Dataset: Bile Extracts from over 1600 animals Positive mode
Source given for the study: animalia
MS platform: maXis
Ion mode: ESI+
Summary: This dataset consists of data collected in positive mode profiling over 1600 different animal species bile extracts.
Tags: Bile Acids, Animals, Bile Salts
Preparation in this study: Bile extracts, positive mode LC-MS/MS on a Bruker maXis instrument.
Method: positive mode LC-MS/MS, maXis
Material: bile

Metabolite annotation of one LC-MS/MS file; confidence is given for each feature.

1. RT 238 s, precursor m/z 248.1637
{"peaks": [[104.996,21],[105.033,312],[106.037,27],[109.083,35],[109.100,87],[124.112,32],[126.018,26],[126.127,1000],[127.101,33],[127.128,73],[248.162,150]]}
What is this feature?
Ion C15H22NO2+, likely [M+H]+ of C15H21NO2; structure open.
Annotated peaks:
  105.033: C7H5O+
  109.100: C8H13+
  126.127: C8H16N+
  248.162: C15H22NO2+ precursor
Candidates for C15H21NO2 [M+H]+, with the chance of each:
  Betacain, CC1CC(OC(=O)c2ccccc2)CC(C)(C)N1 (0.34)
  none of these (0.66)

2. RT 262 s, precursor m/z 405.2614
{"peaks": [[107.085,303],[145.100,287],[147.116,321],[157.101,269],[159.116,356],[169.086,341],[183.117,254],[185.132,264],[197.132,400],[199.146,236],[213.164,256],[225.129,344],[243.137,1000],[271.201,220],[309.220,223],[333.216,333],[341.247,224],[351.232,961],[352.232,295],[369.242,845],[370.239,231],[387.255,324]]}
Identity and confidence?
The ion is C24H37O5+.
Annotated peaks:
  107.085: C8H11+
  145.100: C11H13+
  147.116: C11H15+
  157.101: C12H13+
  159.116: C12H15+
  169.086: C9H13O3+
  183.117: C14H15+
  185.132: C14H17+
  197.132: C15H17+
  199.146: C15H19+
  213.164: C16H21+
  243.137: C16H19O2+
  309.220: C22H29O+ (loss of C2H8O4)
  341.247: C23H33O2+ (loss of CH2O2 + H2O)
  351.232: C24H31O2+ (loss of 3 H2O)
  369.242: C24H33O3+ (loss of 2 H2O)
  387.255: C24H35O4+ (loss of H2O)

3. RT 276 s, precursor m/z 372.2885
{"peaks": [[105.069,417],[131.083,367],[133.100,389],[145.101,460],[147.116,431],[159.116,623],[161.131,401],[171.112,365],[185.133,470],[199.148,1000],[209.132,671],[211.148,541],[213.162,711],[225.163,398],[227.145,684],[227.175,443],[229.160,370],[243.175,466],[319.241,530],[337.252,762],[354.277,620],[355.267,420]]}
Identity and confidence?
The ion is C24H38NO2+.
Annotated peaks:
  105.069: C8H9+
  133.100: C10H13+
  145.101: C11H13+
  147.116: C11H15+
  159.116: C12H15+
  161.131: C12H17+
  185.133: C14H17+
  199.148: C15H19+
  211.148: C16H19+
  213.162: C16H21+
  225.163: C17H21+
  243.175: C17H23O+
  319.241: C24H31+ (loss of 2 H2O + NH3)
  337.252: C24H33O+ (loss of H2O + NH3)
  354.277: C24H36NO+ (loss of H2O)

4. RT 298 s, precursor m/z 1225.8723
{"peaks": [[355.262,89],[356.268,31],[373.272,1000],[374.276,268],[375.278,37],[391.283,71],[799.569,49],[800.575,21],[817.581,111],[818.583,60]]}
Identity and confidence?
Unassigned.

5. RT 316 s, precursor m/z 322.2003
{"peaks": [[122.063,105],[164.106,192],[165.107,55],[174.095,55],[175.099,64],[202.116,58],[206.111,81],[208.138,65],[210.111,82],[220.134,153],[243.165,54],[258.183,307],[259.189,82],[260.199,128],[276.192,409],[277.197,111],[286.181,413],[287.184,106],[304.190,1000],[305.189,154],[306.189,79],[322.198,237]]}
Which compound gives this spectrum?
Ion C18H28NO4+, likely [M+H]+ of C18H27NO4; structure open.
Annotated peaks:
  164.106: C10H14NO+
  210.111: C11H16NO3+
  220.134: C13H18NO2+
  258.183: C17H24NO+ (loss of CH2O2 + H2O)
  260.199: C17H26NO+ (loss of CH2O3)
  286.181: C18H24NO2+ (loss of 2 H2O)
  304.190: C18H26NO3+ (loss of H2O)
  322.198: C18H28NO4+ precursor

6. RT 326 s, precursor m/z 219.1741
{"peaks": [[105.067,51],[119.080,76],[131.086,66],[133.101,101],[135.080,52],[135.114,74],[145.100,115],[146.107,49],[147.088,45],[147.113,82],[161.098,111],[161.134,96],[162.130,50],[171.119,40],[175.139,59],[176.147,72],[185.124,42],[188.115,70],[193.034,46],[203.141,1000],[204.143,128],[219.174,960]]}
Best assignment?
The ion is C15H23O+.
Annotated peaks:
  131.086: C10H11+ (loss of C5H12O)
  133.101: C10H13+ (loss of C5H10O)
  135.080: C9H11O+ (loss of C6H12)
  145.100: C11H13+ (loss of C4H10O)
  203.141: C14H19O+ (loss of CH4)
  219.174: C15H23O+ precursor

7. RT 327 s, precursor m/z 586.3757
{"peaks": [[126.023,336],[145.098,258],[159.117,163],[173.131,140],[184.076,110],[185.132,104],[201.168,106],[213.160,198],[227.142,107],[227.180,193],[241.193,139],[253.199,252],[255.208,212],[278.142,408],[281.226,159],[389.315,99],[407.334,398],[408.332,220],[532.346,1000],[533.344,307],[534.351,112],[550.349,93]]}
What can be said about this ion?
Ion C31H56NO7S+, likely [M+H]+ of C31H55NO7S; structure open.
Annotated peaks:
  126.023: C2H8NO3S+
  159.117: C12H15+
  173.131: C13H17+
  184.076: C12H10NO+
  185.132: C14H17+
  201.168: C12H25S+
  227.142: C16H19O+
  241.193: C18H25+
  253.199: C16H29S+
  255.208: C19H27+
  278.142: C12H24NO4S+
  281.226: C21H29+
  532.346: C31H50NO4S+ (loss of 3 H2O)
  533.344: C28H53O7S+ (loss of C3H3N)

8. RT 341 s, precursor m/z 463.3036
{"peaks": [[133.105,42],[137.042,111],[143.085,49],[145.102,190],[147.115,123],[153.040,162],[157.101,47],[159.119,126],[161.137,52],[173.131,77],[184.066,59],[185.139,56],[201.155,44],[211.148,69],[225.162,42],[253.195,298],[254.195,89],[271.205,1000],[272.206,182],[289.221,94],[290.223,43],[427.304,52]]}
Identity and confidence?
The ion is C27H43O6+.
Annotated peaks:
  143.085: C11H11+
  153.040: C4H9O6+
  157.101: C12H13+
  173.131: C13H17+
  211.148: C16H19+
  225.162: C17H21+
  253.195: C19H25+
  271.205: C19H27O+

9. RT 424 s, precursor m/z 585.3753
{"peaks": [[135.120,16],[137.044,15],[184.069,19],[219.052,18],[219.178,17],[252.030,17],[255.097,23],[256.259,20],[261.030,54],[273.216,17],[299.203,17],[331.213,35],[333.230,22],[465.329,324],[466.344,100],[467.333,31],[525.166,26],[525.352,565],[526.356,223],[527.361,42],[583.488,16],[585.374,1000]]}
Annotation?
Ion C33H54NaO7+, likely [M+Na]+ of C33H54O7; structure open.
Annotated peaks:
  331.213: C17H31O6+
  465.329: C29H46NaO3+
  525.352: C31H50NaO5+ (loss of C2H4O2)
  585.374: C33H54NaO7+ precursor

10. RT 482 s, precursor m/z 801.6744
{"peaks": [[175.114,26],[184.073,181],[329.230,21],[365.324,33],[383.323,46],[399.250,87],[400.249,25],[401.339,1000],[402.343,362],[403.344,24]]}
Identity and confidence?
The ion is C54H89O4+. Class: Steroids and steroid derivatives.
Annotated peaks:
  399.250: C25H35O4+
  401.339: C27H45O2+
